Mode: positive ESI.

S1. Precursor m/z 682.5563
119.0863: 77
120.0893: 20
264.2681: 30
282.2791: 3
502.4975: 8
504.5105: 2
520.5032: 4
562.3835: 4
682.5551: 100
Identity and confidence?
The ion is C40H76NO7+. Likely class: Sphingolipids. Observed at 6.2 min.
Assigned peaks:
  502.4975 = C34H64NO+
  282.2791 = C18H36NO+
  264.2681 = C18H34N+
  119.0863 = C9H11+

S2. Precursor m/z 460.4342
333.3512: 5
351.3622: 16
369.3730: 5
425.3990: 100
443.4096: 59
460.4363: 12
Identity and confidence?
Ion C27H58NO4+, likely [M+NH4]+ of C27H54O4; structure open. Likely class: Glycerolipids. Observed at 6.4 min.
Assigned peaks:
  460.4363 = C27H58NO4+ (precursor)
  443.4096 = C27H55O4+ (loss of NH3)
  425.3990 = C27H53O3+ (loss of H2O + NH3)
  369.3730 = C24H49O2+ (loss of C3H9NO2)
  351.3622 = C24H47O+
  333.3512 = C24H45+

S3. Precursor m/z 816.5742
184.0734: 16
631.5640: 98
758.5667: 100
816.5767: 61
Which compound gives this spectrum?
Level 3: PS 38:2 | C44H82NO10P | [M+H]+. Observed at 6.5 min.
Assigned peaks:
  816.5767 = C44H83NO10P+ (precursor)
  631.5640 = C41H75O4+

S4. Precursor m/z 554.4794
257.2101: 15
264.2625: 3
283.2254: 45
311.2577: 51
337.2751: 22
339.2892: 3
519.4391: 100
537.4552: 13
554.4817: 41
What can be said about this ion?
Lipid: DG 30:2 (C33H60O5, [M+NH4]+). Observed at 6.5 min.
Assigned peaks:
  554.4817 = C33H64NO5+ (precursor)
  537.4552 = C33H61O5+ (loss of NH3)
  519.4391 = C33H59O4+ (loss of H2O + NH3)
  337.2751 = C21H37O3+
  311.2577 = C19H35O3+

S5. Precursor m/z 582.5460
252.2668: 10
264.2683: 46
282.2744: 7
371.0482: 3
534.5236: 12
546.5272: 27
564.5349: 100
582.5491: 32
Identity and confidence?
[M+H]+ of Cer 36:1;O3, C36H71NO4. Observed at 6.6 min.
Assigned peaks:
  582.5491 = C36H72NO4+ (precursor)
  564.5349 = C36H70NO3+ (loss of H2O)
  546.5272 = C36H68NO2+ (loss of 2 H2O)
  534.5236 = C35H68NO2+ (loss of CH4O2)
  264.2683 = C18H34N+

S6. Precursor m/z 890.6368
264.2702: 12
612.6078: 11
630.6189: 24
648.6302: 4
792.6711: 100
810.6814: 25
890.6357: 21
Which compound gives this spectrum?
The ion is C48H92NO11S+. Likely class: Sphingolipids. Observed at 6.7 min.
Assigned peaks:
  890.6357 = C48H92NO11S+ (precursor)
  810.6814 = C48H92NO8+ (loss of SO3)
  792.6711 = C48H90NO7+ (loss of H2O4S)
  648.6302 = C42H82NO3+
  630.6189 = C42H80NO2+
  612.6078 = C42H78NO+
  264.2702 = C18H34N+

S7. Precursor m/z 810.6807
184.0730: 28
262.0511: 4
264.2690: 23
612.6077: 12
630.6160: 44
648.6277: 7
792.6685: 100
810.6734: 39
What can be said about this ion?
The ion is C48H92NO8+. Observed at 6.7 min.
Assigned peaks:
  792.6685 = C48H90NO7+ (loss of H2O)
  648.6277 = C42H82NO3+
  630.6160 = C46H78+•
  612.6077 = C42H78NO+
  264.2690 = C18H34N+
  184.0730 = C9H12O4+•

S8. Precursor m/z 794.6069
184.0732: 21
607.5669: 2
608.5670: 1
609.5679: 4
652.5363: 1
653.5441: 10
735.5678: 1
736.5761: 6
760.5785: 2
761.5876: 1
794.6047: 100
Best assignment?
ether phosphatidylcholine; PC O-38:5; C46H84NO7P; [M+H]+. Observed at 6.9 min.
Assigned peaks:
  794.6047 = C46H85NO7P+ (precursor)
  736.5761 = C44H81O6P+•
  735.5678 = C44H80O6P+ (loss of C2H5NO)
  607.5669 = C39H75O4+
  184.0732 = C5H15NO4P+

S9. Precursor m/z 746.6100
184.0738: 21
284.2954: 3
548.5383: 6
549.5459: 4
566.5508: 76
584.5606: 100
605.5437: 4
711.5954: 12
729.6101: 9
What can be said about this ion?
Ion C42H84NO9+, likely [M+H]+ of C42H83NO9; structure open. Likely class: Sphingolipids. Observed at 6.9 min.
Assigned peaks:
  584.5606 = C36H74NO4+
  566.5508 = C36H72NO3+
  548.5383 = C36H70NO2+
  184.0738 = C9H12O4+•

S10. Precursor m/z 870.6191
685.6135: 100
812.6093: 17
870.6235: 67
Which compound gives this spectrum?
The ion is C48H89NO10P+. Likely class: Glycerophospholipids. Observed at 7.1 min.
Assigned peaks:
  870.6235 = C48H89NO10P+ (precursor)
  685.6135 = C45H81O4+

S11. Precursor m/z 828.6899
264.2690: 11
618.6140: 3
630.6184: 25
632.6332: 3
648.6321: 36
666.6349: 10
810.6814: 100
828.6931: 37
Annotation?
The ion is C48H94NO9+. Likely class: Sphingolipids. Observed at 7.2 min.
Assigned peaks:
  828.6931 = C48H94NO9+ (precursor)
  810.6814 = C48H92NO8+ (loss of H2O)
  666.6349 = C46H82O2+•
  648.6321 = C42H82NO3+
  630.6184 = C42H80NO2+
  264.2690 = C18H34N+

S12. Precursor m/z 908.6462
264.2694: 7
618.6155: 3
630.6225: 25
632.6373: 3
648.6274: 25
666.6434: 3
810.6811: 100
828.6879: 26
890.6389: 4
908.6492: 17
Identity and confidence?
The ion is C48H94NO12S+. Observed at 7.2 min.
Assigned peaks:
  908.6492 = C48H94NO12S+ (precursor)
  810.6811 = C48H92NO8+ (loss of H2O4S)
  648.6274 = C42H82NO3+
  630.6225 = C42H80NO2+
  264.2694 = C18H34N+

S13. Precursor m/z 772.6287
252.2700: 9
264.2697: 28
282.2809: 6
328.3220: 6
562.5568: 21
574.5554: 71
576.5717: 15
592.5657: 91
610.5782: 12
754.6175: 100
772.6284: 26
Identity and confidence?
The ion is C44H86NO9+. Likely class: Fatty Acyls. Observed at 7.2 min.
Assigned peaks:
  772.6284 = C44H86NO9+ (precursor)
  754.6175 = C44H84NO8+ (loss of H2O)
  610.5782 = C38H76NO4+
  592.5657 = C38H74NO3+
  576.5717 = C38H74NO2+
  574.5554 = C38H72NO2+
  562.5568 = C37H72NO2+
  328.3220 = C20H42NO2+
  282.2809 = C18H36NO+
  264.2697 = C18H34N+
  252.2700 = C17H34N+

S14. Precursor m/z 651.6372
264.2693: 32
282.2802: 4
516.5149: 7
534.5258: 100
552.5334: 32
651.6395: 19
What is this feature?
[M+NH4]+ of Cer 41:2;O2, C41H79NO3. Observed at 7.2 min.
Assigned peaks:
  651.6395 = C41H83N2O3+ (precursor)
  552.5334 = C35H70NO3+ (loss of C6H13N)
  534.5258 = C35H68NO2+
  282.2802 = C18H36NO+
  264.2693 = C18H34N+

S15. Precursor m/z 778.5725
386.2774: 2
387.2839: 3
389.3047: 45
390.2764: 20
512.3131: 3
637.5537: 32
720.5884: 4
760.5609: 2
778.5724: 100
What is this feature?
Ion C45H81NO7P+, likely [M+H]+ of C45H80NO7P; structure open. Likely class: Glycerophospholipids. Observed at 7.3 min.
Assigned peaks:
  778.5724 = C45H81NO7P+ (precursor)
  512.3131 = C27H47NO6P+
  390.2764 = C20H41NO4P+
  389.3047 = C25H41O3+

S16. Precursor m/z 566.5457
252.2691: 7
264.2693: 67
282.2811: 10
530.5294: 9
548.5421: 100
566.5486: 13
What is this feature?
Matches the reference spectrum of Cer 18:1;O2/18:0: C36H71NO3, ion [M+H]+. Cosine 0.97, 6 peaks. Observed at 7.5 min.
Assigned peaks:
  566.5486 = C36H72NO3+ (precursor)
  548.5421 = C36H70NO2+ (loss of H2O)
  530.5294 = C36H68NO+ (loss of 2 H2O)
  282.2811 = C18H36NO+
  264.2693 = C18H34N+
  252.2691 = C17H34N+

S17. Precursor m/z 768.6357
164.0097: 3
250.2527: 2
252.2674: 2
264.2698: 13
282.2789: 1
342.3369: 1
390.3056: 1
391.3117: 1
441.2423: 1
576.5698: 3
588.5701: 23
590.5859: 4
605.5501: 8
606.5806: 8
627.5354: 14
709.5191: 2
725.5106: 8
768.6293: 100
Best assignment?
Fragments are those of a hexosylceramide. Mass fits HexCer 18:1;O2/21:1, C45H85NO8, as [M+H]+. Observed at 7.5 min.
Assigned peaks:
  768.6293 = C45H86NO8+ (precursor)
  606.5806 = C39H76NO3+
  605.5501 = C39H73O4+
  590.5859 = C39H76NO2+
  588.5701 = C39H74NO2+
  576.5698 = C38H74NO2+
  342.3369 = C21H44NO2+
  282.2789 = C18H36NO+
  264.2698 = C18H34N+
  250.2527 = C17H32N+

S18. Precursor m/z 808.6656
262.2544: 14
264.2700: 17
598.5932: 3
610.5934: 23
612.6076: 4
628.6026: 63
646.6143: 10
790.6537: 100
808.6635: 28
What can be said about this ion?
Ion C48H90NO8+, likely [M+H]+ of C48H89NO8; structure open. Likely class: Sphingolipids. Observed at 7.6 min.
Assigned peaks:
  808.6635 = C48H90NO8+ (precursor)
  790.6537 = C48H88NO7+ (loss of H2O)
  646.6143 = C42H80NO3+
  628.6026 = C42H78NO2+
  612.6076 = C42H78NO+
  610.5934 = C42H76NO+
  264.2700 = C18H34N+
  262.2544 = C18H32N+

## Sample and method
Source: Mus musculus
Time: 36 weeks of age
Material: sciatic nerve
Treatment: control diet
Method: QTOF positive mode
Strain: BTBR
Genotype: ob/+ heterozygote
Title: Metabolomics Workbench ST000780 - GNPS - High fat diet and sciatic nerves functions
